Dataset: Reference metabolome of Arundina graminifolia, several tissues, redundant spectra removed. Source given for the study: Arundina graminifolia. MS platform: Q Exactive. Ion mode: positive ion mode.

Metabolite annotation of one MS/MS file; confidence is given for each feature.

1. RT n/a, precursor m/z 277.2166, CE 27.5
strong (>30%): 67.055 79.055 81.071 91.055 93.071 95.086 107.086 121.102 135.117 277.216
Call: Composition C18H29O2+; not identified further. (p = 1.00).
Fragment ions: 67.055 C5H7+; 79.055 C6H7+ loss of C12H22O2; 81.071 C6H9+ loss of C12H20O2; 91.055 C7H7+ loss of C11H22O2; 93.071 C7H9+ loss of C11H20O2; 95.086 C7H11+ loss of C11H18O2; 107.086 C8H11+ loss of C10H18O2; 121.102 C9H13+ loss of C9H16O2; 135.117 C10H15+ loss of C8H14O2; 277.216 C18H29O2+ (precursor)

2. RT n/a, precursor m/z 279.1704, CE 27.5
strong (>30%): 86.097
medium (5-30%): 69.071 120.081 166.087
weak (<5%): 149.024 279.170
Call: Ion C15H23N2O3+, likely [M+H]+ of C15H22N2O3; structure open. (p = 1.00).
Ranked candidates for C15H22N2O3 [M+H]+: H-Ile-Phe, CCC(C)C(N)C(=O)NC(Cc1ccccc1)C(=O)O, p=17%; H-Leu-Phe-OH, CC(C)CC(N)C(=O)NC(Cc1ccccc1)C(=O)O, p=6%; something else, p=77%
Fragment ions: 69.071 C5H9+; 86.097 C5H12N+ loss of C10H11NO3; 120.081 C8H10N+ loss of C7H13NO3; 149.024 C8H5O3+ loss of C7H18N2; 166.087 C9H12NO2+ loss of C6H11NO; 279.170 C15H23N2O3+ (precursor)

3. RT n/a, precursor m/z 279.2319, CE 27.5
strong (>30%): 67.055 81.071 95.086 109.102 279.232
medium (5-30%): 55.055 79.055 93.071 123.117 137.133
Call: Composition C18H31O2+; not identified further. (p = 1.00).
Fragment ions: 55.055 C4H7+; 67.055 C5H7+; 79.055 C6H7+; 81.071 C6H9+ loss of C12H22O2; 93.071 C7H9+ loss of C11H22O2; 95.086 C7H11+ loss of C11H20O2; 109.102 C8H13+ loss of C10H18O2; 123.117 C9H15+ loss of C9H16O2; 137.133 C10H17+ loss of C8H14O2; 279.232 C18H31O2+ (precursor)

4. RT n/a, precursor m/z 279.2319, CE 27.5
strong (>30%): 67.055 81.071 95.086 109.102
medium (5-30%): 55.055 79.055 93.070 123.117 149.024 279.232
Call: Composition C18H31O2+; not identified further. Likely class: Fatty Acyls. (p = 1.00).
Fragment ions: 55.055 C4H7+; 67.055 C5H7+; 79.055 C6H7+; 81.071 C6H9+ loss of C12H22O2; 93.070 C7H9+ loss of C11H22O2; 95.086 C7H11+ loss of C11H20O2; 109.102 C8H13+ loss of C10H18O2; 123.117 C9H15+ loss of C9H16O2; 279.232 C18H31O2+ (precursor)

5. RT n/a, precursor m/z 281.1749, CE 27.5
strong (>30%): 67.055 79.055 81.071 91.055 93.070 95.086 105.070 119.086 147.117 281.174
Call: Composition C16H25O4+; not identified further. (p = 1.00).
Fragment ions: 67.055 C5H7+; 79.055 C6H7+; 81.071 C6H9+; 91.055 C7H7+ loss of C9H18O4; 93.070 C7H9+ loss of C9H16O4; 95.086 C7H11+ loss of C9H14O4; 105.070 C8H9+ loss of C8H16O4; 119.086 C9H11+ loss of C7H14O4; 147.117 C11H15+ loss of C5H10O4; 281.174 C16H25O4+ (precursor)

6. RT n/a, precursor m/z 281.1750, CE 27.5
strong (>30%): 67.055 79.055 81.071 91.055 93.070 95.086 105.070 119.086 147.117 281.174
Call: Composition C16H25O4+; not identified further. (p = 1.00).
Fragment ions: 67.055 C5H7+; 79.055 C6H7+; 81.071 C6H9+; 91.055 C7H7+ loss of C9H18O4; 93.070 C7H9+ loss of C9H16O4; 95.086 C7H11+ loss of C9H14O4; 105.070 C8H9+ loss of C8H16O4; 119.086 C9H11+ loss of C7H14O4; 147.117 C11H15+ loss of C5H10O4; 281.174 C16H25O4+ (precursor)

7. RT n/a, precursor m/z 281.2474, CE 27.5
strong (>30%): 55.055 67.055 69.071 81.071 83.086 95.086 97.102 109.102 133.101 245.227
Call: Composition C18H33O2+; not identified further. (p = 1.00).
Fragment ions: 55.055 C4H7+; 67.055 C5H7+; 69.071 C5H9+; 81.071 C6H9+; 83.086 C6H11+ loss of C12H22O2; 95.086 C7H11+ loss of C11H22O2; 97.102 C7H13+ loss of C11H20O2; 109.102 C8H13+ loss of C10H20O2; 133.101 C10H13+ loss of C8H20O2; 245.227 C18H29+ loss of 2 H2O

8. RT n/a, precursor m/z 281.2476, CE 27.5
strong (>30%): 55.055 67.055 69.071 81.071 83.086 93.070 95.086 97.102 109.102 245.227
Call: Composition C18H33O2+; not identified further. (p = 1.00).
Fragment ions: 55.055 C4H7+; 67.055 C5H7+; 69.071 C5H9+; 81.071 C6H9+; 83.086 C6H11+ loss of C12H22O2; 93.070 C7H9+ loss of C11H24O2; 95.086 C7H11+ loss of C11H22O2; 97.102 C7H13+ loss of C11H20O2; 109.102 C8H13+ loss of C10H20O2; 245.227 C18H29+ loss of 2 H2O

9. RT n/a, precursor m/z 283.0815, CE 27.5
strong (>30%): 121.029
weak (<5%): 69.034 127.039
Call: Composition C13H15O7+; not identified further. (p = 1.00).
Fragment ions: 121.029 C7H5O2+ loss of C6H10O5

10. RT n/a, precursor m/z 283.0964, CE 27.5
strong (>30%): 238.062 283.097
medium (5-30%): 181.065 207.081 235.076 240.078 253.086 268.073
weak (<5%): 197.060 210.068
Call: Composition C17H15O4+; not identified further. (p = 1.00).
Fragment ions: 181.065 C13H9O+ loss of C4H6O3; 197.060 C13H9O2+ loss of C4H6O2; 207.081 C15H11O+ loss of C2H4O3; 235.076 C16H11O2+ loss of CH4O2; 238.062 C15H10O3+•; 240.078 C15H12O3+•; 253.086 C16H13O3+ loss of CH2O; 268.073 C16H12O4+•; 283.097 C17H15O4+ (precursor)

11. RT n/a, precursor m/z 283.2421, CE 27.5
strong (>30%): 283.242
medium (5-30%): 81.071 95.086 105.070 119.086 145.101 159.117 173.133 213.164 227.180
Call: Composition C21H31+; not identified further. (p = 0.95).
Ranked candidates for C21H34O2 [M+H-2H2O]+: C=CC1CCC2C3C(O)CC4CC(O)CCC4(C)C3CCC12C, p=15%; C=CC1CCC2C3CCC4CC(O)CCC4(C)C3CC(O)C12C, p=9%; something else, p=76%
Fragment ions: 81.071 C6H9+; 95.086 C7H11+ loss of C14H20; 105.070 C8H9+ loss of C13H22; 119.086 C9H11+ loss of C12H20; 145.101 C11H13+ loss of C10H18; 159.117 C12H15+ loss of C9H16; 173.133 C13H17+ loss of C8H14; 213.164 C16H21+ loss of C5H10; 227.180 C17H23+ loss of C4H8; 283.242 C21H31+ (precursor)

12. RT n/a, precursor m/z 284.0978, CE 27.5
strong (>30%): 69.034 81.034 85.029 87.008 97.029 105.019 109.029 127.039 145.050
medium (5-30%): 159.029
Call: Ion C9H18NO9+, likely [M+NH4]+ of C9H14O9; structure open. (p = 0.97).
Ranked candidates for C9H14O9 [M+NH4]+: O=C(O)CC(=O)OCC1OC(O)C(O)C(O)C1O, p=38%; something else, p=62%
Fragment ions: 69.034 C4H5O+; 81.034 C5H5O+; 85.029 C4H5O2+ loss of C5H13NO7; 87.008 C3H3O3+ loss of C6H15NO6; 97.029 C5H5O2+ loss of C4H13NO7; 105.019 C3H5O4+ loss of C6H13NO5; 109.029 C6H5O2+ loss of C3H13NO7; 127.039 C6H7O3+ loss of C3H11NO6; 145.050 C6H9O4+ loss of C3H9NO5; 159.029 C6H7O5+ loss of C3H11NO4
